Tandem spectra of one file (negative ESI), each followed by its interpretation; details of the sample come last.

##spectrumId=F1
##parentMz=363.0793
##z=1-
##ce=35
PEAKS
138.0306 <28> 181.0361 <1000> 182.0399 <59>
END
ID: Composition C12H11N8O6-; not identified further. Estimated probability 0.98. Retention 2.2 min.
Peak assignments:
  181.0361: C6H5N4O3-

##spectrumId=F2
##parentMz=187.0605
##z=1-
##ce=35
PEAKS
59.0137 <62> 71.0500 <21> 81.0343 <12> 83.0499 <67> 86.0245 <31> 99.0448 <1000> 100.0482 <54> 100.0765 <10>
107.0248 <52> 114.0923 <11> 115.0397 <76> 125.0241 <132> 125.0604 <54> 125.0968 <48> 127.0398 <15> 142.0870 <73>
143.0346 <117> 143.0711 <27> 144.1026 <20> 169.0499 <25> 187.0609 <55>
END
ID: C8H11O5-; most likely C8H12O5 as [M-H]-. No structure assigned. Estimated probability 0.95. Retention 2.5 min.
Peak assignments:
  187.0609: C8H11O5- precursor
  143.0346: C6H7O4- (C2H4O lost)
  125.0604: C7H9O2- (CH2O3 lost)
  125.0241: C6H5O3- (C2H6O2 lost)
  115.0397: C5H7O3- (C3H4O2 lost)
  99.0448: C5H7O2- (C3H4O3 lost)
  83.0499: C5H7O-
  59.0137: C2H3O2-

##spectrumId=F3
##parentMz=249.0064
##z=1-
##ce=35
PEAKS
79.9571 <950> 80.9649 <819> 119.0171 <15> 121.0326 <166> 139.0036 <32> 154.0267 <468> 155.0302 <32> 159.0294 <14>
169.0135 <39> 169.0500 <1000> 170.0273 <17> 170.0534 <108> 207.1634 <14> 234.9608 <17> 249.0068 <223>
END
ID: C8H9O7S-; most likely C8H10O7S as [M-H]-. No structure assigned. Estimated probability 0.99. Retention 2.3 min.
Peak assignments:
  249.0068: C8H9O7S- precursor
  169.0500: C8H9O4- (SO3 lost)
  154.0267: C7H6O4-•
  80.9649: HO3S-
Structure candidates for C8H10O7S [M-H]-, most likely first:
  COc1cc(O)cc(OC)c1OS(=O)(=O)O (in silico): 0.06
  COc1cc(OS(=O)(=O)O)cc(OC)c1O (in silico): 0.06
  not listed: 0.88

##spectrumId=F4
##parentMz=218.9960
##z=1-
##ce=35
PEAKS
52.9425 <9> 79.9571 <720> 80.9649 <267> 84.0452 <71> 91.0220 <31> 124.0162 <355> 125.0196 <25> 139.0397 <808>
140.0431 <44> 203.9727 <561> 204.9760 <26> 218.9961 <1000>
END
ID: C7H7O6S-; most likely C7H8O6S as [M-H]-. No structure assigned. Estimated probability 1.00. Retention 2.7 min.
Peak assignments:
  218.9961: C7H7O6S- precursor
  203.9727: C6H4O6S-•
  139.0397: C7H7O3- (SO3 lost)
  124.0162: C6H4O3-•
  80.9649: HO3S-
Structure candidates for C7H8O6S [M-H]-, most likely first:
  COc1cc(OS(=O)(=O)O)ccc1O (in silico): 0.13
  (4-hydroxy-2-methoxyphenyl) hydrogen sulfate, COc1cc(O)ccc1OS(=O)(=O)O: 0.09
  2-methylpyrogallol sulfate, COc1c(O)cccc1OS(=O)(=O)O: 0.06
  not listed: 0.72

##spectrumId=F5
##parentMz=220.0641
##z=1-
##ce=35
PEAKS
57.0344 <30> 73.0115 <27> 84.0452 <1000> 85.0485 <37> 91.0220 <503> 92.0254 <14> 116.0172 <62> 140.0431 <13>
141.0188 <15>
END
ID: C8H14NO4S-; most likely C8H15NO4S as [M-H]-. No structure assigned. Estimated probability 1.00. Retention 2.6 min.
Peak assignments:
  116.0172: C4H6NOS-
  91.0220: C3H7OS-
  84.0452: C4H6NO-
Structure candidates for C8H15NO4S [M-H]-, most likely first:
  N-Acetyl-S-(2-hydroxypropyl)-cysteine, CC(=O)NC(CSCC(C)O)C(=O)O: 0.10
  2-acetamido-3-propylsulfinylpropanoic acid, CCCS(=O)CC(NC(C)=O)C(=O)O: 0.08
  not listed: 0.82

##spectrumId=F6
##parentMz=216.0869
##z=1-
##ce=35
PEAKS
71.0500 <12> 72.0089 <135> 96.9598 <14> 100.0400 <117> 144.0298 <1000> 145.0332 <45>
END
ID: C9H14NO5-; most likely C9H15NO5 as [M-H]-. No structure assigned. Estimated probability 0.99. Retention 2.0 min.
Peak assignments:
  144.0298: C5H6NO4- (C4H8O lost)
  100.0400: C4H6NO2-
  72.0089: C2H2NO2-

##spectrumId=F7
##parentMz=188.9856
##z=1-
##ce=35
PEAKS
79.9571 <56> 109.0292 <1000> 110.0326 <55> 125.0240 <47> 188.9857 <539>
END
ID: C6H5O5S-; most likely C6H6O5S as [M-H]-. No structure assigned. Estimated probability 1.00. Retention 2.6 min.
Peak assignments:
  188.9857: C6H5O5S- precursor
  125.0240: C6H5O3- (O2S lost)
  109.0292: C6H5O2- (SO3 lost)
Structure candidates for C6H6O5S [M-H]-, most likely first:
  Pyrocatechol sulfate, O=S(=O)(O)Oc1ccccc1O: 0.08
  resorcinol sulfate, O=S(=O)(O)Oc1cccc(O)c1: 0.08
  Quinol sulfate, O=S(=O)(O)Oc1ccc(O)cc1: 0.04
  not listed: 0.80

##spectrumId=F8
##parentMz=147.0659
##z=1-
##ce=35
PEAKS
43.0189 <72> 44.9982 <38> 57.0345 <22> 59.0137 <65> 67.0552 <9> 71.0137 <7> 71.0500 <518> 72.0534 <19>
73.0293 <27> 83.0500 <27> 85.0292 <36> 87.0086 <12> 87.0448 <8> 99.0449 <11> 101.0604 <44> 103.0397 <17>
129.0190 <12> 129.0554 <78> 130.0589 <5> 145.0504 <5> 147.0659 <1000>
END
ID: Composition C6H11O4-; not identified further. Estimated probability 1.00. Retention 2.0 min.
Peak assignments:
  147.0659: C6H11O4- precursor
  129.0554: C6H9O3- (H2O lost)
  101.0604: C5H9O2- (CH2O2 lost)
  85.0292: C4H5O2- (C2H6O2 lost)
  83.0500: C5H7O- (CH2O2 + H2O lost)
  73.0293: C3H5O2- (C3H6O2 lost)
  71.0500: C4H7O- (C2H4O3 lost)
  59.0137: C2H3O2- (C4H8O2 lost)
  57.0345: C3H5O- (C3H6O3 lost)
  44.9982: CHO2-
  43.0189: C2H3O-

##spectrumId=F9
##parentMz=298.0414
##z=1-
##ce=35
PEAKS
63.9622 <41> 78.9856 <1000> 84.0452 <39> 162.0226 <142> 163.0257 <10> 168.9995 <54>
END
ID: C9H16NO6S2-; most likely C9H17NO6S2 as [M-H]-. No structure assigned. Likely class: Carboxylic acids and derivatives. Estimated probability 0.99. Retention 1.9 min.
Peak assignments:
  168.9995: C4H9O3S2-
  162.0226: C5H8NO3S-
  78.9856: CH3O2S-
Structure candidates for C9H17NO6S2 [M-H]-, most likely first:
  CC(=O)NC(CSCCC(O)S(C)(=O)=O)C(=O)O (in silico): 0.13
  not listed: 0.87

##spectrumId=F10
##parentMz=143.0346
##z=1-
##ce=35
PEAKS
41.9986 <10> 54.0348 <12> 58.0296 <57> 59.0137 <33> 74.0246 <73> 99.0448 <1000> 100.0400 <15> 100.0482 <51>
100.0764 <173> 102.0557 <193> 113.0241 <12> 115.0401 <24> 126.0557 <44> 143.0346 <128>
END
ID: C6H7O4-; most likely C6H8O4 as [M-H]-. No structure assigned. Estimated probability 0.96. Retention 2.6 min.
Peak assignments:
  143.0346: C6H7O4- precursor
  99.0448: C5H7O2- (CO2 lost)
Structure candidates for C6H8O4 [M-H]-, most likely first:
  2-hexenedioic acid, O=C(O)C=CCCC(=O)O: 0.04
  dimethylmaleic acid, CC(C(=O)O)=C(C)C(=O)O: 0.04
  2-methylideneglutaric acid, C=C(CCC(=O)O)C(=O)O: 0.04
  not listed: 0.88

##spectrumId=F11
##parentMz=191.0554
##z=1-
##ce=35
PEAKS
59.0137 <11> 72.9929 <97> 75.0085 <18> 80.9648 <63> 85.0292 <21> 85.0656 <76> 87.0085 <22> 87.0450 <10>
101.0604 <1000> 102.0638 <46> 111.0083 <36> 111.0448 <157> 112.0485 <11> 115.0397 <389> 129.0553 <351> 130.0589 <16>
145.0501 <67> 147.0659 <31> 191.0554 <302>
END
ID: Composition C7H11O6-; not identified further. Estimated probability 1.00. Retention 2.3 min.
Peak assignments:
  191.0554: C7H11O6- precursor
  145.0501: C6H9O4- (CH2O2 lost)
  129.0553: C6H9O3- (CH2O3 lost)
  115.0397: C5H7O3- (C2H4O3 lost)
  111.0448: C6H7O2- (CH4O4 lost)
  101.0604: C5H9O2- (C2H2O4 lost)
  85.0656: C5H9O-
  72.9929: C2HO3-

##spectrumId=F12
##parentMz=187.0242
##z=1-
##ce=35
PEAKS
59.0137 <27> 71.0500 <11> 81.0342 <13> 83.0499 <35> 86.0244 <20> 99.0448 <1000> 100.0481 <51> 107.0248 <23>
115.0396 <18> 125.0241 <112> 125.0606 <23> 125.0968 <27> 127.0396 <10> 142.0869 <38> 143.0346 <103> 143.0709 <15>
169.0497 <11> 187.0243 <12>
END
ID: C7H7O6-; most likely C7H8O6 as [M-H]-. No structure assigned. Estimated probability 1.00. Retention 2.6 min.
Peak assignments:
  187.0243: C7H7O6- precursor
  143.0346: C6H7O4- (CO2 lost)
  125.0241: C6H5O3- (CH2O3 lost)
  99.0448: C5H7O2- (C2O4 lost)
Structure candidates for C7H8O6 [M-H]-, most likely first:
  Homoaconitic acid, O=C(O)C=C(CCC(=O)O)C(=O)O: 0.35
  but-2-ene-1,2,3-tricarboxylic acid, CC(C(=O)O)=C(CC(=O)O)C(=O)O: 0.13
  2-methylprop-1-ene-1,1,3-tricarboxylic acid, CC(CC(=O)O)=C(C(=O)O)C(=O)O: 0.04
  not listed: 0.48

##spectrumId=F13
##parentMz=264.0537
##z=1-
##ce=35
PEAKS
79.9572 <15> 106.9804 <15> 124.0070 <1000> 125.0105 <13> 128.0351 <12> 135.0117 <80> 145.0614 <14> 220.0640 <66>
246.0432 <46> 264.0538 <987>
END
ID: C9H14NO6S-; most likely C9H15NO6S as [M-H]-. No structure assigned. Likely class: Fatty Acyls. Estimated probability 0.98. Retention 2.6 min.
Peak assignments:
  264.0538: C9H14NO6S- precursor
  246.0432: C9H12NO5S- (H2O lost)
  220.0640: C8H14NO4S- (CO2 lost)
  135.0117: C4H7O3S-
  124.0070: C2H6NO3S-

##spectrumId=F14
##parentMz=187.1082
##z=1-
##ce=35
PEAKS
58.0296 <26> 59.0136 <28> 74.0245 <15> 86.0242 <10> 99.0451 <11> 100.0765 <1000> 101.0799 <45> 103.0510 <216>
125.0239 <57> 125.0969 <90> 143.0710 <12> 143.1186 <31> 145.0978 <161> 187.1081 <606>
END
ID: Composition C8H15N2O3-; not identified further. Estimated probability 1.00. Retention 2.0 min.
Peak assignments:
  187.1081: C8H15N2O3- precursor
  145.0978: C6H13N2O2- (C2H2O lost)
  103.0510: C3H7N2O2- (C5H8O lost)
  100.0765: C5H10NO- (C3H5NO2 lost)

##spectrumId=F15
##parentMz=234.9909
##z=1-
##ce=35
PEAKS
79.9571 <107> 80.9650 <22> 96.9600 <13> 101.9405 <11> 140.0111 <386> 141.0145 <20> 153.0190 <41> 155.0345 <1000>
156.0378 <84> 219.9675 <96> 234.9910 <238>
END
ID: C7H7O7S-; most likely C7H8O7S as [M-H]-. No structure assigned. Estimated probability 0.99. Retention 2.2 min.
Peak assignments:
  234.9910: C7H7O7S- precursor
  155.0345: C7H7O4- (SO3 lost)
  153.0190: C7H5O4- (H2O3S lost)
  140.0111: C6H4O4-•
Structure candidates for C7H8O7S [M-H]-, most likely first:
  COc1cc(O)c(OS(=O)(=O)O)c(O)c1 (in silico): 0.07
  COc1cc(O)c(O)c(OS(=O)(=O)O)c1 (in silico): 0.04
  not listed: 0.89

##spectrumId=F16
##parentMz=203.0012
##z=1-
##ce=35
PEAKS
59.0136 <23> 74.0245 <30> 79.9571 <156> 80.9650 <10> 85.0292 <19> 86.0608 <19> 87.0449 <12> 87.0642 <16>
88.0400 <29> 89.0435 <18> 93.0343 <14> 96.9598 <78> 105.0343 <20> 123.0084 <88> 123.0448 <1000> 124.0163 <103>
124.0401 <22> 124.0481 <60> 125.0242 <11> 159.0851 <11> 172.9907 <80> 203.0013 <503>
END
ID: C7H7O5S-; most likely C7H8O5S as [M-H]-. No structure assigned. Likely class: Organic sulfuric acids and derivatives. Estimated probability 0.97. Retention 2.8 min.
Peak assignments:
  203.0013: C7H7O5S- precursor
  172.9907: C6H5O4S- (CH2O lost)
  124.0163: C6H4O3-•
  123.0448: C7H7O2- (SO3 lost)
  96.9598: HO4S-
Structure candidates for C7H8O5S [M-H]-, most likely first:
  [3-(hydroxymethyl)phenyl] hydrogen sulfate, O=S(=O)(O)Oc1cccc(CO)c1 (in silico): 0.09
  O=S(=O)(O)Oc1ccccc1CO (in silico): 0.08
  not listed: 0.83

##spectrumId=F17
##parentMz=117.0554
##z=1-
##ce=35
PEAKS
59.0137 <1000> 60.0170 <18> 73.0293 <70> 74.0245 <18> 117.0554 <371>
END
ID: Composition C5H9O3-; not identified further. Estimated probability 1.00. Retention 2.4 min.
Peak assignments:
  117.0554: C5H9O3- precursor
  73.0293: C3H5O2- (C2H4O lost)
  59.0137: C2H3O2- (C3H6O lost)

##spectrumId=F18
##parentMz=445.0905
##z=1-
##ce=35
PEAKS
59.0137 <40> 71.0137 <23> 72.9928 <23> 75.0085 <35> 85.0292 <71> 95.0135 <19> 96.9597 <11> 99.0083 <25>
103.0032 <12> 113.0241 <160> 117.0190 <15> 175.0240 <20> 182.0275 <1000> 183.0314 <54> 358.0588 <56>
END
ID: C17H21N2O10S-; most likely C17H22N2O10S as [M-H]-. No structure assigned. Estimated probability 0.98. Retention 2.0 min.
Peak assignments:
  358.0588: C14H16NO8S- (C3H5NO2 lost)
  182.0275: C8H8NO2S-
  113.0241: C5H5O3-
  85.0292: C4H5O2-

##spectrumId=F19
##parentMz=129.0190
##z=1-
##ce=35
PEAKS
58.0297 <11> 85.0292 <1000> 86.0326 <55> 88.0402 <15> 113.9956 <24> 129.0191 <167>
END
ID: C5H5O4-; most likely C5H6O4 as [M-H]-. No structure assigned. Estimated probability 0.99. Retention 2.0 min.
Peak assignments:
  129.0191: C5H5O4- precursor
  85.0292: C4H5O2- (CO2 lost)
Structure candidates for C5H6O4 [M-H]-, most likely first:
  Itaconic acid, C=C(CC(=O)O)C(=O)O: 0.39
  O=C1CCC(C(=O)O)O1: 0.07
  3-hydroxy-4-oxopent-2-enoic acid, CC(=O)C(O)=CC(=O)O: 0.07
  not listed: 0.47

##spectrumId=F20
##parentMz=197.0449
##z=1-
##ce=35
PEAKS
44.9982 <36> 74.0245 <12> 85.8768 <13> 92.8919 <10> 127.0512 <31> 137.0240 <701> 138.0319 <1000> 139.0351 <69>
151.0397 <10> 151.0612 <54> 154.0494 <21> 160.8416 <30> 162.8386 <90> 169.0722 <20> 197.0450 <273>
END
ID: Composition C9H9O5-; not identified further. Likely class: Phenols. Estimated probability 1.00. Retention 2.0 min.
Peak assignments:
  197.0450: C9H9O5- precursor
  138.0319: C7H6O3-•
  137.0240: C7H5O3- (C2H4O2 lost)

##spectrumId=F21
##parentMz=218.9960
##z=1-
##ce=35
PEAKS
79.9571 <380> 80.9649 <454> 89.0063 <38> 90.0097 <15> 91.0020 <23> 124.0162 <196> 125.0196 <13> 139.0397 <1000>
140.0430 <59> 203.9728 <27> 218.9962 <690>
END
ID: Composition C7H7O6S-; not identified further. Likely class: Organic sulfuric acids and derivatives. Estimated probability 1.00. Retention 2.2 min.
Peak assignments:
  218.9962: C7H7O6S- precursor
  139.0397: C7H7O3- (SO3 lost)
  124.0162: C6H4O3-•
  80.9649: HO3S-

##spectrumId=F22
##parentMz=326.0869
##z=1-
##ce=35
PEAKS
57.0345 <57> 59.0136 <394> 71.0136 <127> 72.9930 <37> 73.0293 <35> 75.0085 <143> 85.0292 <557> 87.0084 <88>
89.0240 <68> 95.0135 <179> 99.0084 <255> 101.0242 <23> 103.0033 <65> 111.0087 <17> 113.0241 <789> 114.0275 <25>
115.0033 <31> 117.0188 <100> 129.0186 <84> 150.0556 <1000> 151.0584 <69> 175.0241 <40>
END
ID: Level 2: Acetaminophen glucuronide | C14H17NO8 | [M-H]- | CC(=O)Nc1ccc(OC2OC(C(=O)O)C(O)C(O)C2O)cc1 No standard was run, so an isomer is possible. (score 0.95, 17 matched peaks). Retention 2.3 min.
Peak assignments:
  175.0241: C6H7O6-
  150.0556: C8H8NO2-
  129.0186: C5H5O4-
  117.0188: C4H5O4-
  115.0033: C4H3O4-
  113.0241: C5H5O3-
  103.0033: C3H3O4-
  99.0084: C4H3O3-
  95.0135: C5H3O2-
  89.0240: C3H5O3-
  87.0084: C3H3O3-
  85.0292: C4H5O2-
  75.0085: C2H3O3-
  72.9930: C2HO3-
  71.0136: C3H3O2-
  59.0136: C2H3O2-
  57.0345: C3H5O-

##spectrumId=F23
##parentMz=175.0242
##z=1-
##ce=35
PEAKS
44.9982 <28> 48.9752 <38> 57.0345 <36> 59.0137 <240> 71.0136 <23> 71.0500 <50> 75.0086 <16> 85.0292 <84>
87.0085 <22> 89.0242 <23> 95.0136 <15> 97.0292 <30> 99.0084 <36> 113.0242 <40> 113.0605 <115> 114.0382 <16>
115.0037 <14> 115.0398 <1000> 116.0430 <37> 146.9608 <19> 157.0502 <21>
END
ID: Composition C6H7O6-; not identified further. Estimated probability 0.99. Retention 2.5 min.
Peak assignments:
  85.0292: C4H5O2- (C2H2O4 lost)
  59.0137: C2H3O2-

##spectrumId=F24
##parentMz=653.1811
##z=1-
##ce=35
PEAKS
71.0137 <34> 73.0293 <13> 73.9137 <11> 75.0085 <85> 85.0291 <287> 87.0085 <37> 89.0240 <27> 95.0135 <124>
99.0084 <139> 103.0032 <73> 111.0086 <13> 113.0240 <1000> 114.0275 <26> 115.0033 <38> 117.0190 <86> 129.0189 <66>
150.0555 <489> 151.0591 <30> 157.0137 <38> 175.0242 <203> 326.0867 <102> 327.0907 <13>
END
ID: Composition C28H33N2O16-; not identified further. Likely class: Organooxygen compounds. Estimated probability 0.98. Retention 2.4 min.
Peak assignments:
  326.0867: C14H16NO8-
  175.0242: C6H7O6-
  150.0555: C8H8NO2-
  129.0189: C5H5O4-
  117.0190: C4H5O4-
  113.0240: C5H5O3-
  103.0032: C3H3O4-
  99.0084: C4H3O3-
  95.0135: C5H3O2-
  85.0291: C4H5O2-
  75.0085: C2H3O3-
Structure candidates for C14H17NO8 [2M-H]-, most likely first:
  Acetaminophen glucuronide, CC(=O)Nc1ccc(OC2OC(C(=O)O)C(O)C(O)C2O)cc1: 0.30
  not listed: 0.70

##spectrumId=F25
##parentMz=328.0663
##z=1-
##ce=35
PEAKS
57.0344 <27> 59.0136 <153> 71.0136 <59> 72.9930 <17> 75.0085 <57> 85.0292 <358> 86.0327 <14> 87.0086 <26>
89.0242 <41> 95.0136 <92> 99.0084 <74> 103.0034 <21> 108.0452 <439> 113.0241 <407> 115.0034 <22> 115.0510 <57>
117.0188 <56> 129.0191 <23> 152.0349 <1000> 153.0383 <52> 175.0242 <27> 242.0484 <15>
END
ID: C13H14NO9-; most likely C13H15NO9 as [M-H]-. No structure assigned. Estimated probability 1.00. Retention 2.7 min.
Peak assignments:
  152.0349: C7H6NO3-
  117.0188: C4H5O4-
  113.0241: C5H5O3-
  108.0452: C6H6NO-
  99.0084: C4H3O3-
  95.0136: C5H3O2-
  89.0242: C3H5O3-
  85.0292: C4H5O2-
  75.0085: C2H3O3-
  71.0136: C3H3O2-
  59.0136: C2H3O2-

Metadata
Instrument: Thermo Orbitrap Exploris 480
Study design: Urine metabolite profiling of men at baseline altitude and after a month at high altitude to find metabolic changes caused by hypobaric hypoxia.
Run type: pooled QC
Sample: material: Urine; sample source: Solvent Mixture
Title: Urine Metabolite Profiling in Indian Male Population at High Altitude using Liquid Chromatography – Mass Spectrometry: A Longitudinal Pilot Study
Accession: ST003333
